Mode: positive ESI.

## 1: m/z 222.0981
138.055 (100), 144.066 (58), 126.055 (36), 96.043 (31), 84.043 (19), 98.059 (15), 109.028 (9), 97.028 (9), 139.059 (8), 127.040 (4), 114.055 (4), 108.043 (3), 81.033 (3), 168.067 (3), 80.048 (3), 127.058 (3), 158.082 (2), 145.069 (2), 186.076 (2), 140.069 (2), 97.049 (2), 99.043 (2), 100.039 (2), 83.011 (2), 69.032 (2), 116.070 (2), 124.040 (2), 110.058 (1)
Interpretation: Likely formula C8H15NO6 ([M+H]+, ion C8H16NO6+). (p = 0.98). Retention 17 s.
Ranked candidates for C8H15NO6 [M+H]+: N-acetylglucosamine, CC(=O)NC1C(O)OC(CO)C(O)C1O, p=0.37 | N-Acetyl-D-Mannosamine, CC(=O)NC(C=O)C(O)C(O)C(O)CO, p=0.11 | CC(=O)NC(C(=O)C(O)CO)C(O)CO, p=0.04 | other, p=0.48
Assigned peaks: 96.043 C5H6NO+ | 97.028 C5H5O2+ | 98.059 C5H8NO+ | 109.028 C6H5O2+ | 126.055 C6H8NO2+ (C2H8O4 lost) | 127.040 C6H7O3+ (C2H9NO3 lost) | 138.055 C7H8NO2+ (CH8O4 lost) | 144.066 C6H10NO3+ (C2H6O3 lost)

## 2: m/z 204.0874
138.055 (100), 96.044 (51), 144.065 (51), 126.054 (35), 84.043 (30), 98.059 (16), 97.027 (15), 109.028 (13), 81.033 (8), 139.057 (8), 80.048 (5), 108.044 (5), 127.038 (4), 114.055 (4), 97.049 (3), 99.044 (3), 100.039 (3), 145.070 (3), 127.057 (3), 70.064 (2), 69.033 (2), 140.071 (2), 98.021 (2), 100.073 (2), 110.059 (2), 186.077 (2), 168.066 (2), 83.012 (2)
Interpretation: Composition C8H14NO5+; not identified further. (p = 1.00). Retention 18 s.
Assigned peaks: 81.033 C5H5O+ | 96.044 C5H6NO+ | 97.027 C5H5O2+ | 98.059 C5H8NO+ | 108.044 C6H6NO+ (C2H8O4 lost) | 109.028 C6H5O2+ (C2H9NO3 lost) | 114.055 C5H8NO2+ (C3H6O3 lost) | 126.054 C6H8NO2+ (C2H6O3 lost) | 127.038 C6H7O3+ (C2H7NO2 lost) | 138.055 C7H8NO2+ (CH6O3 lost) | 144.065 C6H10NO3+ (C2H4O2 lost)

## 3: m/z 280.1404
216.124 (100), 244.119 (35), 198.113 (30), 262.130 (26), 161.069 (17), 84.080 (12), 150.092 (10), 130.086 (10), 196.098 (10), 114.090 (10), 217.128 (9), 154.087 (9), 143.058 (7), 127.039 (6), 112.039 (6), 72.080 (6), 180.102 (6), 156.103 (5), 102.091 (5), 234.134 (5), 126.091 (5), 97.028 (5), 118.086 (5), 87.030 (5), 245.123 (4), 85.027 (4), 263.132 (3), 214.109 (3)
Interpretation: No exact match. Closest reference: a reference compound, CC(C)(C)C(N)C(=O)OCC(=O)C(O)C(O)C(O)CO ([M+H]+ 294.1547), shifted by -14.0157 (-CH2). That gives C11H21NO7 ([M+H]+). The link is tentative. Retention 18 s.
Assigned peaks: 84.080 C5H10N+ | 97.028 C5H5O2+ | 102.091 C5H12NO+ | 114.090 C6H12NO+ | 118.086 C5H12NO2+ | 130.086 C6H12NO2+ | 150.092 C9H12NO+ | 154.087 C8H12NO2+ | 156.103 C8H14NO2+ | 196.098 C10H14NO3+ (CH8O4 lost) | 198.113 C10H16NO3+ (CH6O4 lost) | 216.124 C10H18NO4+ (CH2O2 + H2O lost) | 234.134 C10H20NO5+ (CH2O2 lost) | 244.119 C11H18NO5+ (2 H2O lost) | 262.130 C11H20NO6+ (H2O lost)

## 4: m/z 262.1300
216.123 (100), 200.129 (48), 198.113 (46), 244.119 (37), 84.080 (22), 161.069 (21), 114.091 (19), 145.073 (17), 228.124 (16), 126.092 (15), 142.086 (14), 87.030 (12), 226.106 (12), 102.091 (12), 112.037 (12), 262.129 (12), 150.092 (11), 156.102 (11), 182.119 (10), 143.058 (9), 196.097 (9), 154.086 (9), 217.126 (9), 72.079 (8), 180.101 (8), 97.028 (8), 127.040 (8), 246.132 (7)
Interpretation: Composition C11H20NO6+; not identified further. (p = 1.00). Retention 19 s.
Assigned peaks: 97.028 C5H5O2+ | 102.091 C5H12NO+ | 114.091 C6H12NO+ | 126.092 C7H12NO+ | 127.040 C6H7O3+ | 142.086 C7H12NO2+ | 150.092 C9H12NO+ | 154.086 C8H12NO2+ | 156.102 C8H14NO2+ | 180.101 C10H14NO2+ (CH6O4 lost) | 182.119 C10H16NO2+ (CH4O4 lost) | 196.097 C10H14NO3+ (CH6O3 lost) | 198.113 C10H16NO3+ (CH2O2 + H2O lost) | 200.129 C10H18NO3+ (CH2O3 lost) | 216.123 C10H18NO4+ (CH2O2 lost) | 226.106 C11H16NO4+ (2 H2O lost) | 244.119 C11H18NO5+ (H2O lost) | 262.129 precursor

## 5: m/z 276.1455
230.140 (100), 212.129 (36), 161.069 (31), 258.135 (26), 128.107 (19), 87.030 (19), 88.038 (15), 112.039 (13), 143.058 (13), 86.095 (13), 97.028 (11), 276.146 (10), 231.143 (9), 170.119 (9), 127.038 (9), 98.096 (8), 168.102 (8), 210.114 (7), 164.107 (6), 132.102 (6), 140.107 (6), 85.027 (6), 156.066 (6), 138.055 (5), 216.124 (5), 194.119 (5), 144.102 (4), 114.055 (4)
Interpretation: Composition C12H22NO6+; not identified further. (p = 1.00). Retention 22 s.
Assigned peaks: 85.027 C4H5O2+ | 88.038 C3H6NO2+ | 97.028 C5H5O2+ | 98.096 C6H12N+ | 112.039 C5H6NO2+ | 127.038 C6H7O3+ | 128.107 C7H14NO+ | 132.102 C6H14NO2+ | 138.055 C7H8NO2+ | 140.107 C8H14NO+ | 144.102 C7H14NO2+ | 156.066 C7H10NO3+ | 164.107 C10H14NO+ | 168.102 C9H14NO2+ | 170.119 C9H16NO2+ | 210.114 C11H16NO3+ (CH6O3 lost) | 212.129 C11H18NO3+ (CH2O2 + H2O lost) | 216.124 C10H18NO4+ (C2H4O2 lost) | 230.140 C11H20NO4+ (CH2O2 lost) | 258.135 C12H20NO5+ (H2O lost) | 276.146 precursor

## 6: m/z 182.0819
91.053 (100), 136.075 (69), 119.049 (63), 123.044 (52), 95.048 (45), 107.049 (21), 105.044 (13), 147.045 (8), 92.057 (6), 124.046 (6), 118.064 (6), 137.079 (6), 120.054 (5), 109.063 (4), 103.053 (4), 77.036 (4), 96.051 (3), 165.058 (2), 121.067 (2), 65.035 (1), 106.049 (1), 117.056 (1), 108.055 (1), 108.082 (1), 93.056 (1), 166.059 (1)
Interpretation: Putatively Tyrosine (C9H11NO3, [M+H]+): NC(Cc1ccc(O)cc1)C(=O)O. Retention 22 s.
Assigned peaks: 91.053 C7H7+ benzyl/tropylium | 95.048 C6H7O+ (piece *c1ccc(O)cc1) | 107.049 C7H7O+ hydroxybenzyl | 117.056 C5H9O3+ (C4H3N lost) | 118.064 C8H8N+ (CH2O2 + H2O lost) | 119.049 C8H7O+ (CH5NO2 lost) | 123.044 C7H7O2+ (C2H5NO lost) | 136.075 C8H10NO+ tyrosine immonium | 147.045 C9H7O2+ (H2O + NH3 lost)

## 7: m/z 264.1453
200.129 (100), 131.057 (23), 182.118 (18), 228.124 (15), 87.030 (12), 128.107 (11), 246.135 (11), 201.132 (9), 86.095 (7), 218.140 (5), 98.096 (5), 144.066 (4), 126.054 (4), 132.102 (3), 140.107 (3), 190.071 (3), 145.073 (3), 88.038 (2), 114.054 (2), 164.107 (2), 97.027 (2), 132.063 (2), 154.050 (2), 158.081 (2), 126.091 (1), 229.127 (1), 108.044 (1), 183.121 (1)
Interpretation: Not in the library, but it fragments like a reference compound (CC(C)(C)C(N)C(=O)OCC(=O)C(O)C(O)C(O)CO) offset by -30.0106 = -CH2O. Likely C11H21NO6, observed as [M+H]+. The formula is firmer than the structure. Retention 24 s.
Assigned peaks: 98.096 C6H12N+ | 126.054 C6H8NO2+ | 128.107 C7H14NO+ | 132.102 C6H14NO2+ | 140.107 C8H14NO+ | 164.107 C10H14NO+ | 182.118 C10H16NO2+ (CH6O4 lost) | 200.129 C10H18NO3+ (CH2O2 + H2O lost) | 218.140 C10H20NO4+ (CH2O2 lost) | 228.124 C11H18NO4+ (2 H2O lost) | 246.135 C11H20NO5+ (H2O lost)

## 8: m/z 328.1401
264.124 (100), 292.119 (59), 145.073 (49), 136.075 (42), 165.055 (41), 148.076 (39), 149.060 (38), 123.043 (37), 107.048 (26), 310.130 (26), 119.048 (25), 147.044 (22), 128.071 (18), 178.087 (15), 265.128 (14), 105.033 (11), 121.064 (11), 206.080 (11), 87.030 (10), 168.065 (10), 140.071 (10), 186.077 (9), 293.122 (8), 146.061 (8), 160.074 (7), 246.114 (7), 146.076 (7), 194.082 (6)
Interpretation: Likely formula C15H21NO7 ([M+H]+, ion C15H22NO7+). (p = 0.96). Retention 26 s.
Assigned peaks: 105.033 C7H5O+ | 107.048 C7H7O+ | 119.048 C8H7O+ | 121.064 C8H9O+ | 123.043 C7H7O2+ | 128.071 C6H10NO2+ | 140.071 C7H10NO2+ | 146.061 C9H8NO+ | 147.044 C9H7O2+ | 148.076 C9H10NO+ | 149.060 C9H9O2+ | 165.055 C9H9O3+ | 168.065 C8H10NO3+ | 178.087 C10H12NO2+ | 186.077 C8H12NO4+ | 194.082 C10H12NO3+ | 206.080 C11H12NO3+ | 246.114 C14H16NO3+ (CH6O4 lost) | 264.124 C14H18NO4+ (CH2O2 + H2O lost) | 292.119 C15H18NO5+ (2 H2O lost) | 310.130 C15H20NO6+ (H2O lost)

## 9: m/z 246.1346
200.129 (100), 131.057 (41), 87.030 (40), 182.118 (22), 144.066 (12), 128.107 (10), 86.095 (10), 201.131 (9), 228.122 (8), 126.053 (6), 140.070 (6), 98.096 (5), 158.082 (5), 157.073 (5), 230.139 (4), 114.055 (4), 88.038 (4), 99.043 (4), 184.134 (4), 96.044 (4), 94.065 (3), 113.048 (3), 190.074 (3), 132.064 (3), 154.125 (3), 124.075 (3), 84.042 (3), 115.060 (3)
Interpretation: Composition C11H20NO5+; not identified further. (p = 0.99). Retention 26 s.
Ranked candidates for C11H19NO5 [M+H]+: CC(C)CC(C(=O)O)N1CC(O)CC1C(=O)O, p=0.12 | other, p=0.88
Assigned peaks: 86.095 C5H12N+ | 98.096 C6H12N+ | 114.055 C5H8NO2+ | 128.107 C7H14NO+ | 140.070 C7H10NO2+ | 144.066 C6H10NO3+ | 158.082 C7H12NO3+ (C4H8O2 lost) | 182.118 C10H16NO2+ (CH2O2 + H2O lost) | 200.129 C10H18NO3+ (CH2O2 lost) | 228.122 C11H18NO4+ (H2O lost)

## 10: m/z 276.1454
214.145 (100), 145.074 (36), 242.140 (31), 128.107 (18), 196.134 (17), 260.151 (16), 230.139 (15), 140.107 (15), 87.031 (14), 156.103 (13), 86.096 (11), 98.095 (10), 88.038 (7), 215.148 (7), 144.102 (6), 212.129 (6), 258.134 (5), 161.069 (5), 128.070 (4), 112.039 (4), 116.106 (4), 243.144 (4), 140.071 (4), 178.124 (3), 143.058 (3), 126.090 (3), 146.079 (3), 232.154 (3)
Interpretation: Ion formula probably C12H22NO6+. (p = 0.65). Retention 28 s.
Ranked candidates for C12H23NO7 [M+H-H2O]+: CC(C)CC(NC(C=O)C(O)C(O)C(O)CO)C(=O)O, p=0.18 | other, p=0.82
Assigned peaks: 86.096 C5H12N+ | 88.038 C3H6NO2+ | 112.039 C5H6NO2+ | 128.070 C6H10NO2+ | 128.107 C7H14NO+ | 140.107 C8H14NO+ | 144.102 C7H14NO2+ | 156.103 C8H14NO2+ | 196.134 C11H18NO2+ (CH4O4 lost) | 212.129 C11H18NO3+ (CH2O2 + H2O lost) | 214.145 C11H20NO3+ (CH2O3 lost) | 230.139 C11H20NO4+ (CH2O2 lost) | 258.134 C12H20NO5+ (H2O lost)

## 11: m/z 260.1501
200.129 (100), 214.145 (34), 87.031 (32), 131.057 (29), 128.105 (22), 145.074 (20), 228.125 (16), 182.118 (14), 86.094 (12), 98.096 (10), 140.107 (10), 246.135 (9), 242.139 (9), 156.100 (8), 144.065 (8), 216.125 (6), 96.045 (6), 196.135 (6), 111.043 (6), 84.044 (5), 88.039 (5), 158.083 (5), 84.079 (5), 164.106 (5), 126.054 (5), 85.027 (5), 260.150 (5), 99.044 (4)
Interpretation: Ion formula probably C12H22NO5+. (p = 0.53). Retention 28 s.
Assigned peaks: 84.044 C4H6NO+ | 88.039 C3H6NO2+ | 96.045 C5H6NO+ | 98.096 C6H12N+ | 99.044 C5H7O2+ | 111.043 C6H7O2+ | 140.107 C8H14NO+ | 144.065 C6H10NO3+ | 158.083 C7H12NO3+ | 164.106 C10H14NO+ (C2H8O4 lost) | 182.118 C10H16NO2+ (C2H6O3 lost) | 196.135 C11H18NO2+ (CH2O2 + H2O lost) | 200.129 C10H18NO3+ (C2H4O2 lost) | 214.145 C11H20NO3+ (CH2O2 lost) | 216.125 C10H18NO4+ (C2H4O lost) | 228.125 C11H18NO4+ (CH4O lost) | 242.139 C12H20NO4+ (H2O lost) | 246.135 C11H20NO5+ (CH2 lost) | 260.150 precursor

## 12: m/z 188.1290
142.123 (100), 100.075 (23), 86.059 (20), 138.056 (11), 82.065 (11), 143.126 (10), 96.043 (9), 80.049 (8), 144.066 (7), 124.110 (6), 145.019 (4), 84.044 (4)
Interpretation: Likely formula C9H17NO3 ([M+H]+, ion C9H18NO3+). (p = 0.93). Retention 28 s.
Ranked candidates for C9H17NO3 [M+H]+: 1-butyl-4-hydroxypyrrolidine-2-carboxylic acid, CCCCN1CC(O)CC1C(=O)O, p=0.07 | 4-methyl-2-(2-oxopropylamino)pentanoic acid, CC(=O)CNC(CC(C)C)C(=O)O, p=0.07 | 4-hydroxy-1-(2-methylpropyl)pyrrolidine-2-carboxylic acid, CC(C)CN1CC(O)CC1C(=O)O, p=0.05 | other, p=0.81
Assigned peaks: 80.049 C5H6N+ | 82.065 C5H8N+ | 84.044 C4H6NO+ | 86.059 C4H8NO+ | 100.075 C5H10NO+ (C4H8O2 lost) | 142.123 C8H16NO+ (CH2O2 lost) | 144.066 C6H10NO3+ (C3H8 lost)

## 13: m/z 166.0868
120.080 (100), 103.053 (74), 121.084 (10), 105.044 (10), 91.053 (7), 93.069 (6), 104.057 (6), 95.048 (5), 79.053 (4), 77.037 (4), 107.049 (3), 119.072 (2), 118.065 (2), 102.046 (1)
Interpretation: Putatively Phenylalanine (C9H11NO2, [M+H]+): NC(Cc1ccccc1)C(=O)O. Retention 30 s.
Assigned peaks: 95.048 C6H7O+ (C3H5NO lost) | 103.053 C8H7+ (CH5NO2 lost) | 118.065 C8H8N+ (CH4O2 lost) | 120.080 C8H10N+ phenylalanine immonium

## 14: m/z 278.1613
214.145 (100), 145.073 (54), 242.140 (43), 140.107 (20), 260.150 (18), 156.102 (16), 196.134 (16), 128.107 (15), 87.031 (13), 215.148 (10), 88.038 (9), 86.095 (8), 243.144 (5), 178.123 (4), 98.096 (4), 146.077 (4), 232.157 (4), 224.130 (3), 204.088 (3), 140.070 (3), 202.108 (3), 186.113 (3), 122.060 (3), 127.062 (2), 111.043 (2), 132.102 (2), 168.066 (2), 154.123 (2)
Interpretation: Likely formula C12H23NO6 ([M+H]+, ion C12H24NO6+). (p = 0.98). Retention 32 s.
Assigned peaks: 128.107 C7H14NO+ | 140.107 C8H14NO+ | 156.102 C8H14NO2+ | 178.123 C11H16NO+ | 196.134 C11H18NO2+ (CH6O4 lost) | 214.145 C11H20NO3+ (CH2O2 + H2O lost) | 242.140 C12H20NO4+ (2 H2O lost) | 260.150 C12H22NO5+ (H2O lost)

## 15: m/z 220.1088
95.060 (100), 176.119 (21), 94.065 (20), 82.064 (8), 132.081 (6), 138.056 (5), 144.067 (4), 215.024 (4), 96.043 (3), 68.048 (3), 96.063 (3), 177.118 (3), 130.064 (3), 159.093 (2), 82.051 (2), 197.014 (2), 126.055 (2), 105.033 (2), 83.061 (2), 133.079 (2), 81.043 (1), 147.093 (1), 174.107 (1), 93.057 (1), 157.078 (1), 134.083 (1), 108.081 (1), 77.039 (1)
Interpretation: Likely formula C11H13N3O2 ([M+H]+, ion C11H14N3O2+). (p = 0.92). Retention 33 s.
Assigned peaks: 82.064 C5H8N+ | 94.065 C6H8N+ | 95.060 C5H7N2+ | 132.081 C9H10N+ (C2H4N2O2 lost) | 138.056 C7H8NO2+ (C4H6N2 lost) | 176.119 C10H14N3+ (CO2 lost)

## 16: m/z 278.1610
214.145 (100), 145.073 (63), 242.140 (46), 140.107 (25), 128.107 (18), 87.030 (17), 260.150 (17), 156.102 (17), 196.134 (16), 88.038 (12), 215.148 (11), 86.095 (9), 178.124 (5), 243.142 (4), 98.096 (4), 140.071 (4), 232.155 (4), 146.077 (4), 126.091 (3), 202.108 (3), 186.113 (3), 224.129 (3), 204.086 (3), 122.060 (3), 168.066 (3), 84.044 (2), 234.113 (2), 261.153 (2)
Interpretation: Likely formula C12H23NO6 ([M+H]+, ion C12H24NO6+). (p = 0.98). Retention 34 s.
Assigned peaks: 86.095 C5H12N+ | 98.096 C6H12N+ | 128.107 C7H14NO+ | 140.107 C8H14NO+ | 156.102 C8H14NO2+ | 178.124 C11H16NO+ | 196.134 C11H18NO2+ (CH6O4 lost) | 214.145 C11H20NO3+ (CH2O2 + H2O lost) | 242.140 C12H20NO4+ (2 H2O lost) | 260.150 C12H22NO5+ (H2O lost)

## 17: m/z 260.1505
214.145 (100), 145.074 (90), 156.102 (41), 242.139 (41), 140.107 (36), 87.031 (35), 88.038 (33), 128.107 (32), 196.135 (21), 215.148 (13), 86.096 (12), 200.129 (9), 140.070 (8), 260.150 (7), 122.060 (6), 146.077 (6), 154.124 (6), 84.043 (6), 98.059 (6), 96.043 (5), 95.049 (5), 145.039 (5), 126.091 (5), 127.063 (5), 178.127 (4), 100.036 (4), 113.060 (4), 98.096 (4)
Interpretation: Composition C12H22NO5+; not identified further. (p = 1.00). Retention 35 s.
Assigned peaks: 86.096 C5H12N+ | 95.049 C6H7O+ | 96.043 C5H6NO+ | 98.059 C5H8NO+ | 98.096 C6H12N+ | 113.060 C6H9O2+ | 122.060 C7H8NO+ | 126.091 C7H12NO+ | 128.107 C7H14NO+ | 140.070 C7H10NO2+ | 140.107 C8H14NO+ | 154.124 C9H16NO+ | 156.102 C8H14NO2+ | 196.135 C11H18NO2+ (CH2O2 + H2O lost) | 200.129 C10H18NO3+ (C2H4O2 lost) | 214.145 C11H20NO3+ (CH2O2 lost) | 242.139 C12H20NO4+ (H2O lost) | 260.150 precursor

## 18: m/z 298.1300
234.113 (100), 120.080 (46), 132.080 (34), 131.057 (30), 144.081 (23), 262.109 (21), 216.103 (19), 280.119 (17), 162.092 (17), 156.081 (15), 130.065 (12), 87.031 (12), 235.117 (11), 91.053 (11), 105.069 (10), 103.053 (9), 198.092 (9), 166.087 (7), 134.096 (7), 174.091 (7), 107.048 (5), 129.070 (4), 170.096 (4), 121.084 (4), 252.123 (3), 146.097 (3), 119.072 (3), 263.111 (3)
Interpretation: Likely formula C14H19NO6 ([M+H]+, ion C14H20NO6+). (p = 0.99). Retention 35 s.
Ranked candidates for C14H19NO6 [M+H]+: O=C(O)C(Cc1ccccc1)NCC1(O)OCC(O)C1O, p=0.28 | O=CC(NC(Cc1ccccc1)C(=O)O)C(O)C(O)CO (in silico), p=0.05 | O=C(O)C(Cc1ccccc1)N=CC(O)C(O)C(O)CO (in silico), p=0.03 | other, p=0.64
Assigned peaks: 91.053 C7H7+ | 103.053 C8H7+ | 105.069 C8H9+ | 107.048 C7H7O+ | 120.080 C8H10N+ | 129.070 C10H9+ | 130.065 C9H8N+ | 132.080 C9H10N+ | 134.096 C9H12N+ | 144.081 C10H10N+ | 156.081 C11H10N+ | 162.092 C10H12NO+ | 166.087 C9H12NO2+ | 170.096 C12H12N+ | 174.091 C11H12NO+ | 198.092 C13H12NO+ | 216.103 C13H14NO2+ (CH6O4 lost) | 234.113 C13H16NO3+ (CH2O2 + H2O lost) | 262.109 C14H16NO4+ (2 H2O lost) | 280.119 C14H18NO5+ (H2O lost)

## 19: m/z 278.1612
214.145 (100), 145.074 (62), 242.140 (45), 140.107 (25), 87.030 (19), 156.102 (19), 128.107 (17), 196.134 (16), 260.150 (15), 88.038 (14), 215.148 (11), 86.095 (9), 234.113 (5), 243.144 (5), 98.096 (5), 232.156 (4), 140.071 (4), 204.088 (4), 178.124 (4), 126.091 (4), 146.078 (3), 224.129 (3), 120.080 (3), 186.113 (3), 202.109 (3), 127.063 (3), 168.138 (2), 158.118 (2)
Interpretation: Likely formula C12H23NO6 ([M+H]+, ion C12H24NO6+). (p = 0.98). Retention 36 s.
Assigned peaks: 98.096 C6H12N+ | 128.107 C7H14NO+ | 140.071 C7H10NO2+ | 140.107 C8H14NO+ | 156.102 C8H14NO2+ | 196.134 C11H18NO2+ (CH6O4 lost) | 214.145 C11H20NO3+ (CH2O2 + H2O lost) | 232.156 C11H22NO4+ (CH2O2 lost) | 242.140 C12H20NO4+ (2 H2O lost) | 260.150 C12H22NO5+ (H2O lost)

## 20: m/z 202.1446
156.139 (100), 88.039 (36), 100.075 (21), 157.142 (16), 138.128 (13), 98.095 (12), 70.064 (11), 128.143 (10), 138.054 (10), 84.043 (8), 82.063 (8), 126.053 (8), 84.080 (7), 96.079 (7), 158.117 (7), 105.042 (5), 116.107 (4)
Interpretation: Likely formula C10H19NO3 ([M+H]+, ion C10H20NO3+). Class: Carboxylic acids and derivatives. (p = 0.90). Retention 38 s.
Ranked candidates for C10H19NO3 [M+H]+: CC(=O)C(C)NC(CC(C)C)C(=O)O (in silico), p=0.08 | CCC(C)C(NC(C)C(C)=O)C(=O)O (in silico), p=0.07 | other, p=0.85
Assigned peaks: 70.064 C4H8N+ | 84.043 C4H6NO+ | 84.080 C5H10N+ | 88.039 C3H6NO2+ | 98.095 C6H12N+ | 100.075 C5H10NO+ | 116.107 C6H14NO+ (C4H6O2 lost) | 128.143 C8H18N+ (C2H2O3 lost) | 138.128 C9H16N+ (CH2O2 + H2O lost) | 156.139 C9H18NO+ (CH2O2 lost) | 158.117 C8H16NO2+ (C2H4O lost)

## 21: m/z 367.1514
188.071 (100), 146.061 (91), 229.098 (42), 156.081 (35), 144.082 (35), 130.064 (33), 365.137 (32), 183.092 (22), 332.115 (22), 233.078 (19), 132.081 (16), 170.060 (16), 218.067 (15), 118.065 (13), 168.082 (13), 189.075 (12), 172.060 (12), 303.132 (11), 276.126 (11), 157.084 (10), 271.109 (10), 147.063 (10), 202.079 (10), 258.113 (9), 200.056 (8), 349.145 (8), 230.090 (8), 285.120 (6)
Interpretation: [M+H]+ of C17H22N2O7. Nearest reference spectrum 1-beta-D-Glucopyranosyl-L-tryptophan, OC1C(CO)OC(n2cc(CC(N)C(=O)O)c3ccccc32)C(O)C1O; the fit is partial, so an isomer is as likely. Retention 49 s.
Assigned peaks: 118.065 C8H8N+ | 130.064 C9H8N+ | 132.081 C9H10N+ | 144.082 C10H10N+ | 146.061 C9H8NO+ | 156.081 C11H10N+ | 168.082 C12H10N+ | 170.060 C11H8NO+ | 172.060 C7H10NO4+ | 183.092 C12H11N2+ | 188.071 C11H10NO2+ | 218.067 C8H12NO6+ | 229.098 C13H13N2O2+ | 258.113 C15H16NO3+ | 303.132 C13H21NO7+• | 332.115 C17H18NO6+ (H2O + NH3 lost)

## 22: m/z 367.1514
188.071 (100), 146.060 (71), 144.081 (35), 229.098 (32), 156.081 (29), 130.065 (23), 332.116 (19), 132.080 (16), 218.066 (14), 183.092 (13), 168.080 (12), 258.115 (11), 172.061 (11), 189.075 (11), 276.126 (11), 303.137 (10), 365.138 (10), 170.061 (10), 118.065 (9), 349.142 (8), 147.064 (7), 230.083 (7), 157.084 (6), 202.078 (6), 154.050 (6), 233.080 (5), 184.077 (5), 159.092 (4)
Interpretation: Neutral formula C17H22N2O7 ([M+H]+); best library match 1-beta-D-Glucopyranosyl-L-tryptophan, SMILES NC(Cc1cn(C2OC(CO)C(O)C(O)C2O)c2ccccc12)C(=O)O. Regioisomers cannot be ruled out by MS2. Retention 51 s.
Assigned peaks: 118.065 C8H8N+ | 130.065 C9H8N+ indolylmethyl (quinolinium) | 132.080 C9H10N+ | 144.081 C10H10N+ | 146.060 C9H8NO+ | 154.050 C7H8NO3+ | 156.081 C11H10N+ | 159.092 C10H11N2+ tryptophan immonium | 168.080 C12H10N+ | 170.061 C11H8NO+ | 172.061 C7H10NO4+ | 183.092 C12H11N2+ | 184.077 C12H10NO+ | 188.071 C11H10NO2+ | 218.066 C8H12NO6+ | 229.098 C13H13N2O2+ | 230.083 C13H12NO3+ | 258.115 C15H16NO3+ | 303.137 C16H19N2O4+ (CH2O2 + H2O lost) | 332.116 C17H18NO6+ (H2O + NH3 lost)

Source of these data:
Organism: Homo sapiens
Mass spectrometer: maXis
Preparation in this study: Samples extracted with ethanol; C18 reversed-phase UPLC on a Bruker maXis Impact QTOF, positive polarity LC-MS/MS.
Clinical group: healthy late preterm infant
Material: feces
Method: C18 RP-UPLC maXis Impact positive mode
MassIVE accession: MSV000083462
